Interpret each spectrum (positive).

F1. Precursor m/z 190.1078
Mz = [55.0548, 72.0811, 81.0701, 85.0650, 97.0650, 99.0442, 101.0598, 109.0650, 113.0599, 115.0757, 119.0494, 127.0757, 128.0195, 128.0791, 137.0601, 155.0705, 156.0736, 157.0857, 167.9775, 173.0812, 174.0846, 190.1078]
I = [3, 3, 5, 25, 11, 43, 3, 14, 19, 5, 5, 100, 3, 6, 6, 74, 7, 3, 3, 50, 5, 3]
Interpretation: Ion formula C8H16NO4+; adduct and structure open. (p = 1.00). Observed at 109 s.
Peak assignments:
  190.1078: precursor
  173.0812: C8H13O4+ loss of NH3
  155.0705: C8H11O3+ loss of H2O + NH3
  137.0601: C8H9O2+ loss of 2 H2O + NH3
  127.0757: C7H11O2+ loss of CH5NO2
  119.0494: C8H7O+ loss of H9NO3
  115.0757: C6H11O2+ loss of C2H5NO2
  113.0599: C6H9O2+ loss of C2H7NO2
  109.0650: C7H9O+ loss of CH7NO3
  99.0442: C5H7O2+ loss of C3H9NO2
  97.0650: C6H9O+ loss of C2H7NO3
  85.0650: C5H9O+
  81.0701: C6H9+

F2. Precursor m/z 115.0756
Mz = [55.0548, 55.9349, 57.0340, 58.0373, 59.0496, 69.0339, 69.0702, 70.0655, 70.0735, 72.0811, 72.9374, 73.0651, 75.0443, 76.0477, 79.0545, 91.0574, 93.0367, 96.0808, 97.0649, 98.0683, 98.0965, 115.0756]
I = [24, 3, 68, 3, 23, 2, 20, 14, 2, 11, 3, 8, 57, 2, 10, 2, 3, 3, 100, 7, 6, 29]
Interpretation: Formula only (level 4): ion C6H11O2+; adduct uncertain. Observed at 110 s.
Peak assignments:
  115.0756: precursor
  97.0649: C6H9O+ loss of H2O
  79.0545: C6H7+ loss of 2 H2O
  75.0443: C3H7O2+ loss of C3H4
  73.0651: C4H9O+ loss of C2H2O
  69.0702: C5H9+ loss of CH2O2
  59.0496: C3H7O+ loss of C3H4O
  57.0340: C3H5O+ loss of C3H6O
  55.0548: C4H7+ loss of C2H4O2

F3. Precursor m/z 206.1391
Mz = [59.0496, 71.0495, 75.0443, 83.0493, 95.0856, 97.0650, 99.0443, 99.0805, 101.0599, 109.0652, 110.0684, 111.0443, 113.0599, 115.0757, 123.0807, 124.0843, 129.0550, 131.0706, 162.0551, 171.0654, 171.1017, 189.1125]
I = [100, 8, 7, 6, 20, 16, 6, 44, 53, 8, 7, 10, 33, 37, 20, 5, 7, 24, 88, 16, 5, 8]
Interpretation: Likely formula C9H16O4 ([M+NH4]+, ion C9H20NO4+). (p = 0.96). Observed at 111 s.
Peak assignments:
  189.1125: C9H17O4+ loss of NH3
  171.1017: C9H15O3+ loss of H2O + NH3
  131.0706: C6H11O3+ loss of C3H9NO
  129.0550: C6H9O3+ loss of C3H11NO
  115.0757: C6H11O2+ loss of C3H9NO2
  113.0599: C6H9O2+ loss of C3H11NO2
  111.0443: C6H7O2+ loss of C3H13NO2
  109.0652: C7H9O+ loss of C2H11NO3
  101.0599: C5H9O2+
  99.0805: C6H11O+
  99.0443: C5H7O2+
  97.0650: C6H9O+
  95.0856: C7H11+
  83.0493: C5H7O+
  75.0443: C3H7O2+
  71.0495: C4H7O+
  59.0496: C3H7O+

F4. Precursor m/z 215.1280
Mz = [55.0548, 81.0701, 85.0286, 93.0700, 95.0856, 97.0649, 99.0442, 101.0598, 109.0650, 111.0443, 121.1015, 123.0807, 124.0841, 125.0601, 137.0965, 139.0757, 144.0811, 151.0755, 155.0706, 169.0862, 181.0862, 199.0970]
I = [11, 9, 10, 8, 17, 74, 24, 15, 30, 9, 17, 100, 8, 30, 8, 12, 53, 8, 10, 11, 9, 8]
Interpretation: Likely formula C11H18O4 ([M+H]+, ion C11H19O4+). (p = 0.91). Observed at 113 s.
Peak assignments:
  199.0970: C10H15O4+ loss of CH4
  181.0862: C10H13O3+ loss of CH6O
  169.0862: C9H13O3+ loss of C2H6O
  155.0706: C8H11O3+ loss of C3H8O
  151.0755: C9H11O2+ loss of C2H8O2
  139.0757: C8H11O2+ loss of C3H8O2
  125.0601: C7H9O2+ loss of C4H10O2
  111.0443: C6H7O2+
  109.0650: C7H9O+
  101.0598: C5H9O2+
  99.0442: C5H7O2+
  97.0649: C6H9O+
  95.0856: C7H11+
  93.0700: C7H9+
  85.0286: C4H5O2+
  81.0701: C6H9+
  55.0548: C4H7+

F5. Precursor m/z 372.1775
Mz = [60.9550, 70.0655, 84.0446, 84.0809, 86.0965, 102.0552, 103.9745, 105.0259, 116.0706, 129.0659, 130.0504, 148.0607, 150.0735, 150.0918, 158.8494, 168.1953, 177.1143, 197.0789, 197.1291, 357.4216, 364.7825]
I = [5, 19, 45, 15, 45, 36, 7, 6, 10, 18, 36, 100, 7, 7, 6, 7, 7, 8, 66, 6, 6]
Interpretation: Likely formula C16H25N3O7 ([M+H]+, ion C16H26N3O7+). Likely class: Polypeptides. (p = 0.91). Observed at 114 s.
Candidates, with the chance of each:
  15% CC(C)CC(NC(=O)C1CCC(=O)N1)C(=O)NC(CCC(=O)O)C(=O)O as [M+H]+ (in silico)
  10% Glu-Leu-Glu, CC(C)CC(NC(=O)C(N)CCC(=O)O)C(=O)NC(CCC(=O)O)C(=O)O as [M+H-H2O]+
  75% not listed
Peak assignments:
  197.1291: C10H17N2O2+
  150.0918: C9H12NO+
  148.0607: C5H10NO4+
  130.0504: C5H8NO3+
  129.0659: C5H9N2O2+
  116.0706: C5H10NO2+
  102.0552: C4H8NO2+
  86.0965: C5H12N+
  84.0809: C5H10N+
  84.0446: C4H6NO+
  70.0655: C4H8N+

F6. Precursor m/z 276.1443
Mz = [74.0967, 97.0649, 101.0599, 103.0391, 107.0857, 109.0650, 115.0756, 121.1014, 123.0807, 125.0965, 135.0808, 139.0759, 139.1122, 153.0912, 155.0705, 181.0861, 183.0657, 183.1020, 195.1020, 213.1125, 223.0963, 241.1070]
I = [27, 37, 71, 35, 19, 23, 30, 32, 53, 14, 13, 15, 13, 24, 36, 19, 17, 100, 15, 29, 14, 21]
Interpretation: Ion formula C12H22NO6+; adduct and structure open. (p = 0.99). Observed at 114 s.
Peak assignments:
  241.1070: C12H17O5+ loss of H2O + NH3
  223.0963: C12H15O4+ loss of 2 H2O + NH3
  213.1125: C11H17O4+ loss of CH5NO2
  195.1020: C11H15O3+ loss of CH7NO3
  183.1020: C10H15O3+ loss of C2H7NO3
  183.0657: C9H11O4+ loss of C3H11NO2
  181.0861: C10H13O3+ loss of C2H9NO3
  155.0705: C8H11O3+
  153.0912: C9H13O2+
  139.1122: C9H15O+
  139.0759: C8H11O2+
  135.0808: C9H11O+
  125.0965: C8H13O+
  115.0756: C6H11O2+
  109.0650: C7H9O+
  107.0857: C8H11+
  103.0391: C4H7O3+
  101.0599: C5H9O2+
  97.0649: C6H9O+

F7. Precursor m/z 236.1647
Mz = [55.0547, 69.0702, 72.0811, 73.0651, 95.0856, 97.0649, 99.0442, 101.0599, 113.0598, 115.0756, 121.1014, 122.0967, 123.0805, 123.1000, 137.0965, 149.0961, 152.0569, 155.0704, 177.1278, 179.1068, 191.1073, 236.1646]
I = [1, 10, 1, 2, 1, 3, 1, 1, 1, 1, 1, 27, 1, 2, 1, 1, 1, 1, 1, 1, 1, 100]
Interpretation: Ion formula C14H22NO2+; adduct and structure open. (p = 1.00). Observed at 119 s.
Candidates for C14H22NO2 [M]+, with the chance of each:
  13% 6-(2,4,6-trimethylpyridin-1-ium-1-yl)hexanoic acid, Cc1cc(C)[n+](CCCCCC(=O)O)c(C)c1
  6% CCc1ccc(C)[n+](CCCCCC(=O)O)c1 (in silico)
  81% not listed
Peak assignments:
  236.1646: precursor
  122.0967: C8H12N+
  97.0649: C6H9O+
  73.0651: C4H9O+
  69.0702: C5H9+

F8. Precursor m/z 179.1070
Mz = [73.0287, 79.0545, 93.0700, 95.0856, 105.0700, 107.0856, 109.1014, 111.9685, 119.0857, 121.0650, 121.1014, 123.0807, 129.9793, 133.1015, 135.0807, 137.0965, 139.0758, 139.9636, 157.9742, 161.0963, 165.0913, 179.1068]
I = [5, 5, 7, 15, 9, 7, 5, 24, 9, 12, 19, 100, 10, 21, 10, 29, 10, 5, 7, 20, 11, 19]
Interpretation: Ion formula C11H15O2+; adduct and structure open. (p = 1.00). Observed at 119 s.
Peak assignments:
  179.1068: precursor
  165.0913: C10H13O2+ loss of CH2
  161.0963: C11H13O+ loss of H2O
  139.0758: C8H11O2+ loss of C3H4
  135.0807: C9H11O+ loss of C2H4O
  133.1015: C10H13+ loss of CH2O2
  121.0650: C8H9O+ loss of C3H6O
  119.0857: C9H11+ loss of C2H4O2
  109.1014: C8H13+ loss of C3H2O2
  107.0856: C8H11+ loss of C3H4O2
  105.0700: C8H9+ loss of C3H6O2
  95.0856: C7H11+ loss of C4H4O2
  93.0700: C7H9+ loss of C4H6O2
  79.0545: C6H7+
  73.0287: C3H5O2+

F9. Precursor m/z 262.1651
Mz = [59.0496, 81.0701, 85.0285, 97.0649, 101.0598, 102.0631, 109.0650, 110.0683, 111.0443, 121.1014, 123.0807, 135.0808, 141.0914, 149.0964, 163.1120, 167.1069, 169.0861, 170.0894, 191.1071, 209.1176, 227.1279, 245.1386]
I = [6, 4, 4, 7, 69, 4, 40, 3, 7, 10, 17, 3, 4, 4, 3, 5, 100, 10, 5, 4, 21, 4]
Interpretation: Likely formula C12H20O5 ([M+NH4]+, ion C12H24NO5+). (p = 0.97). Observed at 122 s.
Peak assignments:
  227.1279: C12H19O4+ loss of H2O + NH3
  191.1071: C12H15O2+ loss of H9NO3
  169.0861: C9H13O3+ loss of C3H11NO2
  167.1069: C10H15O2+ loss of C2H9NO3
  141.0914: C8H13O2+
  111.0443: C6H7O2+
  109.0650: C7H9O+
  101.0598: C5H9O2+
  97.0649: C6H9O+
  81.0701: C6H9+
  59.0496: C3H7O+

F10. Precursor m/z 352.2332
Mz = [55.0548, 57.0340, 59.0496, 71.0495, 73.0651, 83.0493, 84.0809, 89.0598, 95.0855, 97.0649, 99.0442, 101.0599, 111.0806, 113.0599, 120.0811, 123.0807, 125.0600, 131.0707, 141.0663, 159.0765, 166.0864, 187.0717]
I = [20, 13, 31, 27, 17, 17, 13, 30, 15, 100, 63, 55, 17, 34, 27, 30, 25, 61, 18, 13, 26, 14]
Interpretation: Ion formula C16H34NO7+; adduct and structure open. (p = 0.98). Observed at 122 s.
Peak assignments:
  166.0864: C9H12NO2+
  131.0707: C6H11O3+
  125.0600: C7H9O2+
  113.0599: C6H9O2+
  111.0806: C7H11O+
  101.0599: C5H9O2+
  99.0442: C5H7O2+
  97.0649: C6H9O+
  95.0855: C7H11+
  89.0598: C4H9O2+
  83.0493: C5H7O+
  73.0651: C4H9O+
  71.0495: C4H7O+
  59.0496: C3H7O+
  57.0340: C3H5O+
  55.0548: C4H7+

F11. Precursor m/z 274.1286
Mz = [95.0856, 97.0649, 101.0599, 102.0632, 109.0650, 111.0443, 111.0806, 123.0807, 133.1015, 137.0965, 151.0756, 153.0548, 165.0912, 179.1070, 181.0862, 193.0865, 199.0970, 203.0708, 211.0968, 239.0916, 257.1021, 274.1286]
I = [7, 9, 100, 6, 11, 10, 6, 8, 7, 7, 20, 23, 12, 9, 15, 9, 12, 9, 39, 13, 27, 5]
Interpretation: Likely formula C12H16O6 ([M+NH4]+, ion C12H20NO6+). (p = 0.97). Observed at 122 s.
Peak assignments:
  274.1286: precursor
  257.1021: C12H17O6+ loss of NH3
  239.0916: C12H15O5+ loss of H2O + NH3
  211.0968: C11H15O4+ loss of CH5NO2
  203.0708: C12H11O3+ loss of H9NO3
  199.0970: C10H15O4+ loss of C2H5NO2
  193.0865: C11H13O3+ loss of CH7NO3
  181.0862: C10H13O3+ loss of C2H7NO3
  179.1070: C11H15O2+ loss of CH5NO4
  165.0912: C10H13O2+
  153.0548: C8H9O3+
  151.0756: C9H11O2+
  133.1015: C10H13+
  111.0806: C7H11O+
  111.0443: C6H7O2+
  109.0650: C7H9O+
  101.0599: C5H9O2+
  97.0649: C6H9O+
  95.0856: C7H11+

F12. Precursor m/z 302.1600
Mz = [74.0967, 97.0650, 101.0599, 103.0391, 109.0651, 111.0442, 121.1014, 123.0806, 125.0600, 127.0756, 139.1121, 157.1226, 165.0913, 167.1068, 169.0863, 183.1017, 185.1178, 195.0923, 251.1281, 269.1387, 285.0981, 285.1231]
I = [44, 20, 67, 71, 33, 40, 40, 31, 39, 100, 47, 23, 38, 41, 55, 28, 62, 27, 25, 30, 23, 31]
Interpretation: Ion formula C14H24NO6+; adduct and structure open. (p = 0.99). Observed at 123 s.
Peak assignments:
  185.1178: C10H17O3+
  183.1017: C10H15O3+
  169.0863: C9H13O3+
  167.1068: C10H15O2+
  165.0913: C10H13O2+
  157.1226: C9H17O2+
  139.1121: C9H15O+
  127.0756: C7H11O2+
  125.0600: C7H9O2+
  111.0442: C6H7O2+
  109.0651: C7H9O+
  103.0391: C4H7O3+
  101.0599: C5H9O2+
  97.0650: C6H9O+

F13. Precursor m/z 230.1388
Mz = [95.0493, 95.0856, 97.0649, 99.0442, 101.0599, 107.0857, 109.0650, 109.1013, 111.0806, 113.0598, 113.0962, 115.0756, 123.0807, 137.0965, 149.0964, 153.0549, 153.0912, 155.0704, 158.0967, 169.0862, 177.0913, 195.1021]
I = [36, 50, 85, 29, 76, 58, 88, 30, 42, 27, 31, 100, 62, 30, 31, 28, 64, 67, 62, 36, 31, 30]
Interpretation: Ion formula C11H20NO4+; adduct and structure open. (p = 0.99). Observed at 123 s.
Peak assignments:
  195.1021: C11H15O3+ loss of H2O + NH3
  177.0913: C11H13O2+ loss of 2 H2O + NH3
  169.0862: C9H13O3+ loss of C2H7NO
  158.0967: C11H12N+ loss of H8O4
  155.0704: C8H11O3+ loss of C3H9NO
  153.0912: C9H13O2+ loss of C2H7NO2
  153.0549: C8H9O3+ loss of C3H11NO
  149.0964: C10H13O+ loss of CH7NO3
  115.0756: C6H11O2+
  113.0962: C7H13O+
  113.0598: C6H9O2+
  111.0806: C7H11O+
  109.1013: C8H13+
  109.0650: C7H9O+
  107.0857: C8H11+
  101.0599: C5H9O2+
  99.0442: C5H7O2+
  97.0649: C6H9O+
  95.0856: C7H11+
  95.0493: C6H7O+

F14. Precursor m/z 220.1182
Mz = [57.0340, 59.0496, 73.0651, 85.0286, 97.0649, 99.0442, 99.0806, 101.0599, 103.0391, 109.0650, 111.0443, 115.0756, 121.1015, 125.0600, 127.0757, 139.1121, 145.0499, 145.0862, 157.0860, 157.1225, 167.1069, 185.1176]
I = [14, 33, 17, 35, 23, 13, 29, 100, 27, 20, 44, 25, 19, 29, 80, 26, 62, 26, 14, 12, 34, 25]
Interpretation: Likely formula C9H14O5 ([M+NH4]+, ion C9H18NO5+). (p = 0.98). Observed at 124 s.
Peak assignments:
  157.0860: C8H13O3+ loss of CH5NO2
  145.0862: C7H13O3+ loss of C2H5NO2
  145.0499: C6H9O4+ loss of C3H9NO
  127.0757: C7H11O2+ loss of C2H7NO3
  125.0600: C7H9O2+ loss of C2H9NO3
  115.0756: C6H11O2+
  111.0443: C6H7O2+
  109.0650: C7H9O+
  103.0391: C4H7O3+
  101.0599: C5H9O2+
  99.0806: C6H11O+
  99.0442: C5H7O2+
  97.0649: C6H9O+
  85.0286: C4H5O2+
  73.0651: C4H9O+
  59.0496: C3H7O+
  57.0340: C3H5O+

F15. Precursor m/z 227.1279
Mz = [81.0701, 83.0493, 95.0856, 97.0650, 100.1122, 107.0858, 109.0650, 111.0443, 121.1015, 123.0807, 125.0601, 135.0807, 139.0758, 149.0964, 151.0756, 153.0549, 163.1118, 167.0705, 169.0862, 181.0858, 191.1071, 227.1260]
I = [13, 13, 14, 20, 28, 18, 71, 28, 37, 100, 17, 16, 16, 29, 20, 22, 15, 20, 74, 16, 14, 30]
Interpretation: Ion formula C12H19O4+; adduct and structure open. (p = 1.00) Possibly an in-source product of F9. Observed at 125 s.
Peak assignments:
  227.1260: precursor
  191.1071: C12H15O2+ loss of 2 H2O
  181.0858: C10H13O3+ loss of C2H6O
  169.0862: C9H13O3+ loss of C3H6O
  167.0705: C9H11O3+ loss of C3H8O
  163.1118: C11H15O+ loss of CH2O2 + H2O
  153.0549: C8H9O3+ loss of C4H10O
  151.0756: C9H11O2+ loss of C3H8O2
  149.0964: C10H13O+ loss of C2H6O3
  139.0758: C8H11O2+ loss of C4H8O2
  135.0807: C9H11O+ loss of C3H8O3
  125.0601: C7H9O2+
  111.0443: C6H7O2+
  109.0650: C7H9O+
  107.0858: C8H11+
  97.0650: C6H9O+
  95.0856: C7H11+
  83.0493: C5H7O+
  81.0701: C6H9+

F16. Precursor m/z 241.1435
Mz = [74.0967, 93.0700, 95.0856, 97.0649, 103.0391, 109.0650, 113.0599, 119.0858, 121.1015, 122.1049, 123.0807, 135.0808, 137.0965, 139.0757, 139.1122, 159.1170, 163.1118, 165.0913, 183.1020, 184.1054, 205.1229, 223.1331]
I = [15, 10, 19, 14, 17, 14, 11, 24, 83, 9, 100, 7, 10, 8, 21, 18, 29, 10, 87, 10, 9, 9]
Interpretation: Ion formula C13H21O4+; adduct and structure open. (p = 0.96). Observed at 125 s.
Peak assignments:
  223.1331: C13H19O3+ loss of H2O
  205.1229: C13H17O2+ loss of 2 H2O
  183.1020: C10H15O3+ loss of C3H6O
  165.0913: C10H13O2+ loss of C3H8O2
  163.1118: C11H15O+ loss of C2H6O3
  159.1170: C12H15+ loss of CH6O4
  139.1122: C9H15O+
  139.0757: C8H11O2+
  135.0808: C9H11O+
  119.0858: C9H11+
  113.0599: C6H9O2+
  109.0650: C7H9O+
  103.0391: C4H7O3+
  97.0649: C6H9O+
  95.0856: C7H11+
  93.0700: C7H9+

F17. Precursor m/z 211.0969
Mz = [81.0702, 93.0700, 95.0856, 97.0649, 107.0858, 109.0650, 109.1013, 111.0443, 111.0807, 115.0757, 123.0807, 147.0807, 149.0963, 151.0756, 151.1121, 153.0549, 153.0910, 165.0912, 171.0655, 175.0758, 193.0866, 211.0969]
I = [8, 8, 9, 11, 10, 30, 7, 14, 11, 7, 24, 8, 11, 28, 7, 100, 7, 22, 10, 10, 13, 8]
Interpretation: Ion formula C11H15O4+; adduct and structure open. (p = 1.00). Observed at 126 s.
Peak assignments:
  211.0969: precursor
  193.0866: C11H13O3+ loss of H2O
  175.0758: C11H11O2+ loss of 2 H2O
  171.0655: C8H11O4+ loss of C3H4
  165.0912: C10H13O2+ loss of CH2O2
  153.0910: C9H13O2+ loss of C2H2O2
  153.0549: C8H9O3+ loss of C3H6O
  151.0756: C9H11O2+ loss of C2H4O2
  149.0963: C10H13O+ loss of CH2O3
  147.0807: C10H11O+ loss of CH2O2 + H2O
  115.0757: C6H11O2+ loss of C5H4O2
  111.0807: C7H11O+
  111.0443: C6H7O2+
  109.1013: C8H13+
  109.0650: C7H9O+
  107.0858: C8H11+
  97.0649: C6H9O+
  95.0856: C7H11+
  93.0700: C7H9+
  81.0702: C6H9+

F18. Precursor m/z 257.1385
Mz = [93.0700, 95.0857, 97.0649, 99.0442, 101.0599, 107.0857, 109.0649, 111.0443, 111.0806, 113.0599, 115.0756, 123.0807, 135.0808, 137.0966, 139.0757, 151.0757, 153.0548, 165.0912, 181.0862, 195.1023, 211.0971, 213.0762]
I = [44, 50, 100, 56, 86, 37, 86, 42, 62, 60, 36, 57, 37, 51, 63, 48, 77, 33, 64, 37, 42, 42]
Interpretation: Ion formula C13H21O5+; adduct and structure open. (p = 0.96). Observed at 126 s.
Peak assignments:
  213.0762: C10H13O5+ loss of C3H8
  211.0971: C11H15O4+ loss of C2H6O
  195.1023: C11H15O3+ loss of C2H6O2
  181.0862: C10H13O3+ loss of C3H8O2
  165.0912: C10H13O2+ loss of C3H8O3
  153.0548: C8H9O3+
  151.0757: C9H11O2+
  139.0757: C8H11O2+
  135.0808: C9H11O+
  115.0756: C6H11O2+
  113.0599: C6H9O2+
  111.0806: C7H11O+
  111.0443: C6H7O2+
  109.0649: C7H9O+
  107.0857: C8H11+
  101.0599: C5H9O2+
  99.0442: C5H7O2+
  97.0649: C6H9O+
  95.0857: C7H11+
  93.0700: C7H9+

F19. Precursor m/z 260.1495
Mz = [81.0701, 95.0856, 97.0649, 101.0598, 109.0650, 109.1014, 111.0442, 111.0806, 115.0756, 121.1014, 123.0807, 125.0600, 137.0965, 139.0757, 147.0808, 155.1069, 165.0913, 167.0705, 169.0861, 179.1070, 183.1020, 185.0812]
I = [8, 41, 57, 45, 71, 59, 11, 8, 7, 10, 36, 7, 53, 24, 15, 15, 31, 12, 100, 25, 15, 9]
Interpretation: Ion formula C12H22NO5+; adduct and structure open. (p = 1.00). Observed at 127 s.
Peak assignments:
  185.0812: C9H13O4+ loss of C3H9NO
  183.1020: C10H15O3+ loss of C2H7NO2
  179.1070: C11H15O2+ loss of CH7NO3
  169.0861: C9H13O3+ loss of C3H9NO2
  167.0705: C9H11O3+ loss of C3H11NO2
  165.0913: C10H13O2+ loss of C2H9NO3
  155.1069: C9H15O2+
  147.0808: C10H11O+
  139.0757: C8H11O2+
  125.0600: C7H9O2+
  115.0756: C6H11O2+
  111.0806: C7H11O+
  111.0442: C6H7O2+
  109.1014: C8H13+
  109.0650: C7H9O+
  101.0598: C5H9O2+
  97.0649: C6H9O+
  95.0856: C7H11+
  81.0701: C6H9+

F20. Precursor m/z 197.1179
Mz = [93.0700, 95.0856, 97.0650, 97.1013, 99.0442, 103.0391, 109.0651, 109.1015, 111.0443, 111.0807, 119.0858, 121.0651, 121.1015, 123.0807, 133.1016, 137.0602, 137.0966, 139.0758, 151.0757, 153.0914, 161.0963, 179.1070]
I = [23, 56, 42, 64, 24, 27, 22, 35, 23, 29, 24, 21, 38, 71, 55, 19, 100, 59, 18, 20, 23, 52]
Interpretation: Ion formula C11H17O3+; adduct and structure open. (p = 0.99). Observed at 127 s.
Peak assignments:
  179.1070: C11H15O2+ loss of H2O
  161.0963: C11H13O+ loss of 2 H2O
  153.0914: C9H13O2+ loss of C2H4O
  151.0757: C9H11O2+ loss of C2H6O
  139.0758: C8H11O2+ loss of C3H6O
  137.0602: C8H9O2+ loss of C3H8O
  133.1016: C10H13+ loss of CH2O2 + H2O
  121.0651: C8H9O+ loss of C3H8O2
  119.0858: C9H11+ loss of C2H6O3
  111.0807: C7H11O+ loss of C4H6O2
  111.0443: C6H7O2+ loss of C5H10O
  109.1015: C8H13+ loss of C3H4O3
  109.0651: C7H9O+ loss of C4H8O2
  103.0391: C4H7O3+ loss of C7H10
  99.0442: C5H7O2+ loss of C6H10O
  97.1013: C7H13+
  97.0650: C6H9O+
  95.0856: C7H11+
  93.0700: C7H9+

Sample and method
Species: Mus musculus
Mass spectrometer: Q Exactive
Material: feces
Treatment: mono-colonized with Bacteroides uniformis
Project: Mono-Colonized GF Reporter Mice
